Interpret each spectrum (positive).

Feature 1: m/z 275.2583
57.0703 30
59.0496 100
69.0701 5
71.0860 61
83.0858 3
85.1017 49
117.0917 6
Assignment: C16H35O3+; most likely C16H34O3 as [M+H]+. No structure assigned. (p = 0.99). It comes off at 19.7 min. CE 35.
Ranked candidates for C16H34O3 [M+H]+: 1-(1-decoxypropan-2-yloxy)propan-2-ol, CCCCCCCCCCOCC(C)OCC(C)O, p=0.11; CC(C)CCCC(C)CCOCC(C)OCC(C)O (in silico), p=0.08; other, p=0.81

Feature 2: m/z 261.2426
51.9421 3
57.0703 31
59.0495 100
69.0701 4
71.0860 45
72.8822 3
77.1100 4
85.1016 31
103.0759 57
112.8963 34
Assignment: C15H33O3+; most likely C15H32O3 as [M+H]+. No structure assigned. (p = 0.97). It comes off at 19.7 min. CE 35.
Ranked candidates for C15H32O3 [M+H]+: 1-[2-(2-methoxyethoxy)ethoxy]decane, CCCCCCCCCCOCCOCCOC, p=0.45; other, p=0.55

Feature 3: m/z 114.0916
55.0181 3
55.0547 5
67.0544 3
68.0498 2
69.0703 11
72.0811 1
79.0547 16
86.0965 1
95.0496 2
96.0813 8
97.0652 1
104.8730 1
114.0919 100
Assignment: Main product ions: 96.0813 C6H10N+, 79.0547 C6H7+, 69.0703 C5H9+, 55.0547 C4H7+. Composition C6H12NO+; not identified further. (p = 1.00). It comes off at 19.7 min. CE 35.

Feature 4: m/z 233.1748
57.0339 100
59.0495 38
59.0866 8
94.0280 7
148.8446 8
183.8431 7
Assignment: Fragment formulas: 59.0866 C4H11+, 59.0495 C3H7O+, 57.0339 C3H5O+. Composition C12H25O4+; not identified further. (p = 0.99). It comes off at 19.7 min. CE 35.

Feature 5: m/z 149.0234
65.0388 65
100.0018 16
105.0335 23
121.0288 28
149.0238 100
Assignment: Composition C8H5O3+; not identified further. (p = 1.00). It comes off at 19.7 min. CE 35.

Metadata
Sample origin: Vibrio cholerae
Instrument: Thermo Fusion Orbitrap
This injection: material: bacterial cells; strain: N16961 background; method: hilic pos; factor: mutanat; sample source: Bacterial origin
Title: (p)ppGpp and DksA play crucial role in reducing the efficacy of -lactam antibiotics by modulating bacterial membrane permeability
